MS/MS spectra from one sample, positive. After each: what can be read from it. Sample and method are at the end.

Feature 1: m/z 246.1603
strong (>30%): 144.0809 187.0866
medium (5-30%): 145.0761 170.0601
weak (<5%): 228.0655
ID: Composition C14H20N3O+; not identified further. Confidence 0.98. It comes off at 178 s.
Peak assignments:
  187.0866: C11H11N2O+ (C3H9N lost)
  145.0761: C9H9N2+ (C5H11NO lost)
  144.0809: C10H10N+ (C4H10N2O lost)

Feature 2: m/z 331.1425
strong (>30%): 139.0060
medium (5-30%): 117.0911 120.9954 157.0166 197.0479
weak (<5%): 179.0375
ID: Ion C12H27O8S+, likely [M+H]+ of C12H26O8S; structure open. Confidence 0.92. It comes off at 180 s.
Candidates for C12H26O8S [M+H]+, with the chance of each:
  CC(O)COC(C)COC(C)COCC(O)CS(=O)(=O)O (in silico): 6%
  CC(CO)OCC(C)OCC(C)OCC(O)CS(=O)(=O)O (in silico): 6%
  something else: 88%
Peak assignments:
  197.0479: C6H13O5S+ (C6H14O3 lost)
  157.0166: C3H9O5S+ (C9H18O3 lost)
  139.0060: C3H7O4S+ (C9H20O4 lost)
  120.9954: C3H5O3S+
  117.0911: C6H13O2+

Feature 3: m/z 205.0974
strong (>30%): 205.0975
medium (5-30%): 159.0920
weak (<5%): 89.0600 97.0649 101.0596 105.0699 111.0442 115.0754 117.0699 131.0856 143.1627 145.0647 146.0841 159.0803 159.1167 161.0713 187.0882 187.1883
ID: Composition C11H13N2O2+; not identified further. Confidence 1.00. It comes off at 194 s.
Peak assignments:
  205.0975: C11H13N2O2+ precursor
  161.0713: C9H9N2O+ (C2H4O lost)
  159.0920: C10H11N2+ (CH2O2 lost)
  146.0841: C9H10N2+•
  145.0647: C10H9O+ (CH4N2O lost)
  131.0856: C10H11+ (CH2N2O2 lost)
  117.0699: C9H9+ (C2H4N2O2 lost)
  111.0442: C6H7O2+ (C5H6N2 lost)
  105.0699: C8H9+ (C3H4N2O2 lost)
  101.0596: C5H9O2+ (C6H4N2 lost)
  97.0649: C6H9O+ (C5H4N2O lost)

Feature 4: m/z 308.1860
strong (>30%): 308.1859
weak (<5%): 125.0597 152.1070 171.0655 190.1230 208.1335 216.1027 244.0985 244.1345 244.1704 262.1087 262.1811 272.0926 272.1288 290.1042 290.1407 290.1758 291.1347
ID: Composition C17H26NO4+; not identified further. Confidence 0.94. It comes off at 195 s.
Peak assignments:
  308.1859: C17H26NO4+ precursor
  290.1758: C17H24NO3+ (H2O lost)
  262.1811: C16H24NO2+ (CH2O2 lost)
  244.1704: C16H22NO+ (CH2O2 + H2O lost)
  208.1335: C12H18NO2+ (C5H8O2 lost)
  190.1230: C12H16NO+ (C5H10O3 lost)
  171.0655: C8H11O4+ (C9H15N lost)
  152.1070: C9H14NO+ (C8H12O3 lost)
  125.0597: C7H9O2+ (C10H17NO2 lost)

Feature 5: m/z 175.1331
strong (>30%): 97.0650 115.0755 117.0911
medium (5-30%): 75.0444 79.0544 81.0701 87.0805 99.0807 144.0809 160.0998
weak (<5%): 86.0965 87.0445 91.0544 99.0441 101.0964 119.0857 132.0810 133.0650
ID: Composition C9H19O3+; not identified further. Confidence 1.00. It comes off at 204 s.
Peak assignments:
  117.0911: C6H13O2+ (C3H6O lost)
  115.0755: C6H11O2+ (C3H8O lost)
  101.0964: C6H13O+ (C3H6O2 lost)
  99.0807: C6H11O+ (C3H8O2 lost)
  97.0650: C6H9O+ (C3H10O2 lost)
  87.0805: C5H11O+ (C4H8O2 lost)
  81.0701: C6H9+ (C3H10O3 lost)
  79.0544: C6H7+ (C3H12O3 lost)
  75.0444: C3H7O2+ (C6H12O lost)

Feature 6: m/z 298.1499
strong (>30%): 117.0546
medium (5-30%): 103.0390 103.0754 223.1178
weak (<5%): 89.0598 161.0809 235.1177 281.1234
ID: Composition C11H24NO8+; not identified further. Class: Carboxylic acids and derivatives. Confidence 1.00. It comes off at 210 s.
Peak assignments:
  281.1234: C11H21O8+ (NH3 lost)
  235.1177: C10H19O6+ (CH5NO2 lost)
  223.1178: C9H19O6+ (C2H5NO2 lost)
  161.0809: C7H13O4+ (C4H11NO4 lost)
  117.0546: C5H9O3+ (C6H15NO5 lost)
  103.0754: C5H11O2+ (C6H13NO6 lost)
  103.0390: C4H7O3+ (C7H17NO5 lost)

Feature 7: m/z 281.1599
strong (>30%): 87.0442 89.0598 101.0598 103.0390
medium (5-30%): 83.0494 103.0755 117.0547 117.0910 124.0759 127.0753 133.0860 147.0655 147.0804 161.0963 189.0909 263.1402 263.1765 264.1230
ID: Ion C12H25O7+, likely [M+H]+ of C12H24O7; structure open. Confidence 0.92. It comes off at 224 s.
Peak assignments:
  161.0963: C11H13O+ (CH12O6 lost)
  147.0804: C10H11O+ (C2H14O6 lost)
  147.0655: C6H11O4+ (C6H14O3 lost)
  133.0860: C6H13O3+ (C6H12O4 lost)
  127.0753: C7H11O2+ (C5H14O5 lost)
  117.0910: C6H13O2+ (C6H12O5 lost)
  117.0547: C5H9O3+ (C7H16O4 lost)
  103.0755: C5H11O2+ (C7H14O5 lost)
  103.0390: C4H7O3+ (C8H18O4 lost)
  101.0598: C5H9O2+ (C7H16O5 lost)
  89.0598: C4H9O2+ (C8H16O5 lost)
  87.0442: C4H7O2+ (C8H18O5 lost)
  83.0494: C5H7O+ (C7H18O6 lost)

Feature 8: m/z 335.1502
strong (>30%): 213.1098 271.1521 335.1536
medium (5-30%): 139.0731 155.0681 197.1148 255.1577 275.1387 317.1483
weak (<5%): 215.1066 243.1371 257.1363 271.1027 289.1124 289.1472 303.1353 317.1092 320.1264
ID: No confident match or formula. It comes off at 226 s.

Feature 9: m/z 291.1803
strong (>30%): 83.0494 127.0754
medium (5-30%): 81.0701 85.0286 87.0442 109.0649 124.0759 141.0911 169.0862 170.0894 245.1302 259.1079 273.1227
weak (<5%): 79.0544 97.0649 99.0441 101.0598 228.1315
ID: Ion C14H27O6+, likely [M+H]+ of C14H26O6; structure open. Confidence 0.90. It comes off at 238 s.
Peak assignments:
  141.0911: C8H13O2+ (C6H14O4 lost)
  127.0754: C7H11O2+ (C7H16O4 lost)
  109.0649: C7H9O+ (C7H18O5 lost)
  101.0598: C5H9O2+ (C9H18O4 lost)
  99.0441: C5H7O2+ (C9H20O4 lost)
  97.0649: C6H9O+ (C8H18O5 lost)
  87.0442: C4H7O2+
  85.0286: C4H5O2+
  83.0494: C5H7O+
  81.0701: C6H9+

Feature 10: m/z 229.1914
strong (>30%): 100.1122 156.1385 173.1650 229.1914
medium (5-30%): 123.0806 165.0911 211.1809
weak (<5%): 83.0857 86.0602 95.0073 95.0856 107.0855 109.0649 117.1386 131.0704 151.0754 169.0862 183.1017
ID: Composition C12H25N2O2+; not identified further. Confidence 1.00. It comes off at 256 s.
Peak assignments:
  229.1914: C12H25N2O2+ precursor
  211.1809: C12H23N2O+ (H2O lost)
  173.1650: C9H21N2O+ (C3H4O lost)
  156.1385: C9H18NO+ (C3H7NO lost)
  123.0806: C8H11O+ (C4H14N2O lost)
  117.1386: C6H17N2+ (C6H8O2 lost)
  100.1122: C6H14N+ (C6H11NO2 lost)
  86.0602: C4H8NO+ (C8H17NO lost)

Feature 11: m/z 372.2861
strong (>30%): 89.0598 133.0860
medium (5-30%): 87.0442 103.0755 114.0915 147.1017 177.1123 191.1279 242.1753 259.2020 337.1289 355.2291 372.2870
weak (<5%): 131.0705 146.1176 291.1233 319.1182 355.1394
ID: Ion C19H38N3O4+, likely [M+H]+ of C19H37N3O4; structure open. Confidence 0.90. It comes off at 259 s.
Peak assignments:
  372.2870: C19H38N3O4+ precursor
  259.2020: C13H27N2O3+ (C6H11NO lost)
  242.1753: C13H24NO3+ (C6H14N2O lost)
  191.1279: C9H19O4+ (C10H19N3 lost)
  147.1017: C7H15O3+
  114.0915: C6H12NO+
  103.0755: C5H11O2+
  87.0442: C4H7O2+

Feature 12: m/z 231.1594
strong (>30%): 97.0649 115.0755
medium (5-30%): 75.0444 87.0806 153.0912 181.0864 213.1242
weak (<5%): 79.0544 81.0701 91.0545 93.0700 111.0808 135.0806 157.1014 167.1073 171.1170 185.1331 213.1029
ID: Composition C12H23O4+; not identified further. Confidence 1.00. It comes off at 270 s.
Peak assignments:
  153.0912: C9H13O2+ (C3H10O2 lost)
  135.0806: C9H11O+ (C3H12O3 lost)
  115.0755: C6H11O2+ (C6H12O2 lost)
  97.0649: C6H9O+ (C6H14O3 lost)
  87.0806: C5H11O+ (C7H12O3 lost)
  79.0544: C6H7+ (C6H16O4 lost)
  75.0444: C3H7O2+ (C9H16O2 lost)

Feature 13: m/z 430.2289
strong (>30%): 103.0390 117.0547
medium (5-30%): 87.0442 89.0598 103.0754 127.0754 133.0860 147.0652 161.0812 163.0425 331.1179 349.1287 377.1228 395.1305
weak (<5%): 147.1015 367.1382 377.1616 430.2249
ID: Composition C17H36NO11+; not identified further. Confidence 1.00. It comes off at 271 s.
Peak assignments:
  430.2249: C17H36NO11+ precursor
  161.0812: C7H13O4+
  147.0652: C6H11O4+
  133.0860: C6H13O3+
  127.0754: C7H11O2+
  117.0547: C5H9O3+
  103.0754: C5H11O2+
  103.0390: C4H7O3+
  89.0598: C4H9O2+
  87.0442: C4H7O2+

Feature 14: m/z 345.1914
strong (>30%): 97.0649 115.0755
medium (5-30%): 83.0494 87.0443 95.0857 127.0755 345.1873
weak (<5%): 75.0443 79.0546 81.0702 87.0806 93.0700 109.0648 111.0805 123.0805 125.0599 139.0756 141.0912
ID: Composition C17H29O7+; not identified further. Confidence 0.99. It comes off at 299 s.
Peak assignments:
  345.1873: C17H29O7+ precursor
  127.0755: C7H11O2+
  115.0755: C6H11O2+
  97.0649: C6H9O+
  95.0857: C7H11+
  87.0443: C4H7O2+
  83.0494: C5H7O+

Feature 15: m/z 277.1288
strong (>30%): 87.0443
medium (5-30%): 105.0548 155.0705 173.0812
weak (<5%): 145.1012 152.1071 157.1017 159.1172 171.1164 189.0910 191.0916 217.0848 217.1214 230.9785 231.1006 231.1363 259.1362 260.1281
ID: Ion C12H21O7+, likely [M+H]+ of C12H20O7; structure open. Confidence 0.93. It comes off at 302 s.
Candidates, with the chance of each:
  3R-[3R-(3R-Hydroxybutyryloxy)-butyryloxy)buteric acid, CC(O)CC(=O)OC(C)CC(=O)OC(C)CC(=O)O as [M+H]+: 43%
  CC(O)CC(=O)OCC(O)C(O)COC(=O)CC(C)O as [M+H-H2O]+: 4%
  something else: 53%
Peak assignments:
  173.0812: C8H13O4+ (C4H8O3 lost)
  155.0705: C8H11O3+ (C4H10O4 lost)
  105.0548: C4H9O3+ (C8H12O4 lost)
  87.0443: C4H7O2+ (C8H14O5 lost)

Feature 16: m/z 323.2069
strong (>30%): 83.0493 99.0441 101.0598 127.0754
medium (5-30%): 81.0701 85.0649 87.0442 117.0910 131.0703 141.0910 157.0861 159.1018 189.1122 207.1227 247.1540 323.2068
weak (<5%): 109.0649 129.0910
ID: Composition C15H31O7+; not identified further. Confidence 0.93. It comes off at 312 s.
Peak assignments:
  323.2068: C15H31O7+ precursor
  247.1540: C12H23O5+ (C3H8O2 lost)
  207.1227: C9H19O5+ (C6H12O2 lost)
  189.1122: C9H17O4+ (C6H14O3 lost)
  159.1018: C8H15O3+ (C7H16O4 lost)
  157.0861: C8H13O3+ (C7H18O4 lost)
  141.0910: C8H13O2+ (C7H18O5 lost)
  131.0703: C6H11O3+ (C9H20O4 lost)
  129.0910: C7H13O2+ (C8H18O5 lost)
  127.0754: C7H11O2+ (C8H20O5 lost)
  117.0910: C6H13O2+
  109.0649: C7H9O+
  101.0598: C5H9O2+
  99.0441: C5H7O2+
  87.0442: C4H7O2+
  85.0649: C5H9O+
  83.0493: C5H7O+
  81.0701: C6H9+

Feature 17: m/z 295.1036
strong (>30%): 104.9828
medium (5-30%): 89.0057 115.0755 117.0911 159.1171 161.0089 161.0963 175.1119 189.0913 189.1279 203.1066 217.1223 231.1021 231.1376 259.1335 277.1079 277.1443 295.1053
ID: Composition C12H23O4S2+; not identified further. Another ion of the same compound would help confirm this. Confidence 0.90. It comes off at 320 s.
Peak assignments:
  295.1053: C12H23O4S2+ precursor
  175.1119: C12H15O+ (H8O3S2 lost)
  161.0963: C11H13O+ (CH10O3S2 lost)
  161.0089: C6H9OS2+ (C6H14O3 lost)
  159.1171: C12H15+ (H8O4S2 lost)
  117.0911: C6H13O2+ (C6H10O2S2 lost)
  115.0755: C6H11O2+ (C6H12O2S2 lost)
  104.9828: C3H5S2+ (C9H18O4 lost)
  89.0057: C3H5OS+

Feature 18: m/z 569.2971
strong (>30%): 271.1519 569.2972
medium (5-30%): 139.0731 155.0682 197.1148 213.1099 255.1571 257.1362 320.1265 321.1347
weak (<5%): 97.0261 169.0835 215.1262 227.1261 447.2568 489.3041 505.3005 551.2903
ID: Unknown. It comes off at 321 s.

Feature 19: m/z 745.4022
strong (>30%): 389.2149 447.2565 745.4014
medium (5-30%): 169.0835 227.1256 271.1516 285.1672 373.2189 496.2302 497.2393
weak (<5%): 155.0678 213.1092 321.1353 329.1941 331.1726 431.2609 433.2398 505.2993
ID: Unknown. It comes off at 344 s.

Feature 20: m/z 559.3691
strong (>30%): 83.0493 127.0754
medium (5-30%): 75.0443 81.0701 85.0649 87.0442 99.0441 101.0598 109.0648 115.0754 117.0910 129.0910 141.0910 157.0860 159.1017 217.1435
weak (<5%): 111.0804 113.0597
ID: Composition C26H55O12+; not identified further. Another ion of the same compound would help confirm this. Confidence 0.91. It comes off at 355 s.
Peak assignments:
  217.1435: C11H21O4+
  159.1017: C8H15O3+
  157.0860: C8H13O3+
  141.0910: C8H13O2+
  129.0910: C7H13O2+
  127.0754: C7H11O2+
  117.0910: C6H13O2+
  115.0754: C6H11O2+
  113.0597: C6H9O2+
  111.0804: C7H11O+
  109.0648: C7H9O+
  101.0598: C5H9O2+
  99.0441: C5H7O2+
  87.0442: C4H7O2+
  85.0649: C5H9O+
  83.0493: C5H7O+
  81.0701: C6H9+
  75.0443: C3H7O2+

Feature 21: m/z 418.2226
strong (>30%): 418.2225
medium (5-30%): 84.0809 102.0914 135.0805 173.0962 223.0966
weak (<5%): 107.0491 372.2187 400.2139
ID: Composition C23H32NO6+; not identified further. Class: Benzene and substituted derivatives. Confidence 0.99. It comes off at 355 s.
Peak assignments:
  418.2225: C23H32NO6+ precursor
  400.2139: C23H30NO5+ (H2O lost)
  372.2187: C22H30NO4+ (CH2O2 lost)
  223.0966: C12H15O4+ (C11H17NO2 lost)
  173.0962: C12H13O+
  135.0805: C9H11O+
  107.0491: C7H7O+
  102.0914: C5H12NO+
  84.0809: C5H10N+

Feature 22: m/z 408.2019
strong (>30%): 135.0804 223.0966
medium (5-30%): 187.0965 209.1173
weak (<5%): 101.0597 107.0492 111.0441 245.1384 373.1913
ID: Ion C21H30NO7+, likely [M+NH4]+ of C21H26O7; structure open. Class: Benzene and substituted derivatives. Confidence 0.98. It comes off at 408 s.
Candidates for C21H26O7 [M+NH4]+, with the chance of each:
  CC(C)(c1ccc(OCC(O)CO)cc1)c1ccc(OCC(O)C(=O)O)cc1 (in silico): 23%
  something else: 77%
Peak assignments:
  223.0966: C12H15O4+ (C9H15NO3 lost)
  209.1173: C12H17O3+ (C9H13NO4 lost)
  187.0965: C9H15O4+
  135.0804: C9H11O+
  111.0441: C6H7O2+

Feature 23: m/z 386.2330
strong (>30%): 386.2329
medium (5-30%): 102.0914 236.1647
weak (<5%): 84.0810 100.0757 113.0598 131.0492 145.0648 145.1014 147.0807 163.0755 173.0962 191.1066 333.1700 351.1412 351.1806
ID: Composition C23H32NO4+; not identified further. Confidence 0.99. It comes off at 425 s.
Peak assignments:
  386.2329: C23H32NO4+ precursor
  236.1647: C14H22NO2+ (C9H10O2 lost)
  191.1066: C12H15O2+ (C11H17NO2 lost)
  173.0962: C12H13O+
  163.0755: C10H11O2+
  147.0807: C10H11O+
  145.1014: C11H13+
  145.0648: C10H9O+
  131.0492: C9H7O+
  113.0598: C6H9O2+
  102.0914: C5H12NO+
  100.0757: C5H10NO+
  84.0810: C5H10N+

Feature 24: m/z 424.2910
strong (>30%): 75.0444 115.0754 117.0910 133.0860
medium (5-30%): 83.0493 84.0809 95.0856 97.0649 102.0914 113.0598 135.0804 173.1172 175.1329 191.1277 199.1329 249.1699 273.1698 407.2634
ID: Composition C20H42NO8+; not identified further. Confidence 0.91. It comes off at 443 s.
Peak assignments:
  407.2634: C20H39O8+ (NH3 lost)
  249.1699: C12H25O5+ (C8H17NO3 lost)
  199.1329: C11H19O3+
  191.1277: C9H19O4+
  175.1329: C9H19O3+
  173.1172: C9H17O3+
  135.0804: C9H11O+
  133.0860: C6H13O3+
  117.0910: C6H13O2+
  115.0754: C6H11O2+
  113.0598: C6H9O2+
  97.0649: C6H9O+
  95.0856: C7H11+
  83.0493: C5H7O+
  75.0444: C3H7O2+

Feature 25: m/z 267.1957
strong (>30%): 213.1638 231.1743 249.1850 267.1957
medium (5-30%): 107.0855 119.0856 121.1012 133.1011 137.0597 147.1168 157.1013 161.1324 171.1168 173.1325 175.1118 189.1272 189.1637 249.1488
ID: Ion C16H27O3+, likely [M+H]+ of C16H26O3; structure open. Confidence 0.95. It comes off at 445 s.
Peak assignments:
  267.1957: C16H27O3+ precursor
  249.1850: C16H25O2+ (H2O lost)
  231.1743: C16H23O+ (2 H2O lost)
  213.1638: C16H21+ (3 H2O lost)
  189.1637: C14H21+ (C2H6O3 lost)
  189.1272: C13H17O+ (C3H10O2 lost)
  173.1325: C13H17+ (C3H10O3 lost)
  171.1168: C13H15+ (C3H12O3 lost)
  161.1324: C12H17+ (C4H10O3 lost)
  147.1168: C11H15+ (C5H12O3 lost)
  137.0597: C8H9O2+ (C8H18O lost)
  133.1011: C10H13+ (C6H14O3 lost)
  121.1012: C9H13+ (C7H14O3 lost)
  119.0856: C9H11+ (C7H16O3 lost)
  107.0855: C8H11+ (C8H16O3 lost)

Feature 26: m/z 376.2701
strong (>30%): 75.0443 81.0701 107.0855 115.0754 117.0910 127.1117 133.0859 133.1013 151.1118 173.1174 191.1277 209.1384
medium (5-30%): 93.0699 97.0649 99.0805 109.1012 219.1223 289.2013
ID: Ion C19H38NO6+, likely [M+NH4]+ of C19H34O6; structure open. Confidence 0.96. It comes off at 457 s.
Peak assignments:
  289.2013: C15H29O5+ (C4H9NO lost)
  219.1223: C10H19O5+ (C9H19NO lost)
  209.1384: C9H21O5+ (C10H17NO lost)
  191.1277: C9H19O4+ (C10H19NO2 lost)
  173.1174: C9H17O3+
  151.1118: C10H15O+
  133.1013: C10H13+
  133.0859: C6H13O3+
  127.1117: C8H15O+
  117.0910: C6H13O2+
  115.0754: C6H11O2+
  109.1012: C8H13+
  107.0855: C8H11+
  99.0805: C6H11O+
  97.0649: C6H9O+
  93.0699: C7H9+
  81.0701: C6H9+
  75.0443: C3H7O2+

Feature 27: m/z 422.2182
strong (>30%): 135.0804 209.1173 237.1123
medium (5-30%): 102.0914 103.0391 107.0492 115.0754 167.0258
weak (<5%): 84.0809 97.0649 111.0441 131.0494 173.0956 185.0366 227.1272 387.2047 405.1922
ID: Ion C22H32NO7+, likely [M+NH4]+ of C22H28O7; structure open. Confidence 0.97. It comes off at 464 s.
Peak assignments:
  237.1123: C13H17O4+ (C9H15NO3 lost)
  209.1173: C12H17O3+
  135.0804: C9H11O+
  115.0754: C6H11O2+
  107.0492: C7H7O+
  103.0391: C4H7O3+

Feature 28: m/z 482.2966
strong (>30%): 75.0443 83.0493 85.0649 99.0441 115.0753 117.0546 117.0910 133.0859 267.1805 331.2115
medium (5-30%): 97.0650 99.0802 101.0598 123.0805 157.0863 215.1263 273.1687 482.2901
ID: Ion C22H44NO10+, likely [M+NH4]+ of C22H40O10; structure open. Confidence 0.97. It comes off at 493 s.
Peak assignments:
  331.2115: C17H31O6+ (C5H13NO4 lost)
  267.1805: C12H27O6+
  157.0863: C8H13O3+
  133.0859: C6H13O3+
  123.0805: C8H11O+
  117.0910: C6H13O2+
  117.0546: C5H9O3+
  115.0753: C6H11O2+
  101.0598: C5H9O2+
  99.0802: C6H11O+
  99.0441: C5H7O2+
  97.0650: C6H9O+
  85.0649: C5H9O+
  83.0493: C5H7O+
  75.0443: C3H7O2+

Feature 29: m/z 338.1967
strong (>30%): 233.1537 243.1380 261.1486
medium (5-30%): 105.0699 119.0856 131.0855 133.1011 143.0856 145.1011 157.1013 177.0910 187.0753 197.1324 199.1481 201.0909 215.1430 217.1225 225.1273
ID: Ion C18H28NO5+, likely [M+NH4]+ of C18H24O5; structure open. Confidence 0.99. It comes off at 521 s.
Candidates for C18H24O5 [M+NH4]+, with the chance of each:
  CC(=O)OC1C=C(C)CCC2OC2(C)CC2OC(=O)C3(CC3)C12: 6%
  CC(=O)OC1C2C(CC(C)C3CCC(=O)C31C)OC(=O)C21CC1: 4%
  C=C1CCC(OC(C)=O)C2(C)CC3(O)C(=O)OCC(C)=C3CC12: 3%
  something else: 87%
Peak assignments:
  261.1486: C16H21O3+ (C2H7NO2 lost)
  243.1380: C16H19O2+ (C2H9NO3 lost)
  233.1537: C15H21O2+ (C3H7NO3 lost)
  225.1273: C16H17O+ (C2H11NO4 lost)
  217.1225: C14H17O2+ (C4H11NO3 lost)
  215.1430: C15H19O+ (C3H9NO4 lost)
  199.1481: C15H19+ (C3H9NO5 lost)
  197.1324: C15H17+ (C3H11NO5 lost)
  177.0910: C11H13O2+ (C7H15NO3 lost)
  157.1013: C12H13+ (C6H15NO5 lost)
  145.1011: C11H13+ (C7H15NO5 lost)
  143.0856: C11H11+ (C7H17NO5 lost)
  133.1011: C10H13+
  131.0855: C10H11+
  119.0856: C9H11+
  105.0699: C8H9+

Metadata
Source given for the study: environmental samples
Acquired on: Q Exactive
Study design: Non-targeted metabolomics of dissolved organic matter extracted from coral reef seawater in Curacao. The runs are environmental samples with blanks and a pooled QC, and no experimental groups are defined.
Preparation in this study: DOM extracted from seawater by solid-phase extraction (PPL cartridges); analysed by LC-MS on a Q Exactive.
Sample metadata: setting: coral reef; material: coral reef seawater dissolved organic matter; method: Q Exactive LC-MS; extract: solid-phase extraction (PPL)
Study: DOM - Curacao Coral Reef
Repository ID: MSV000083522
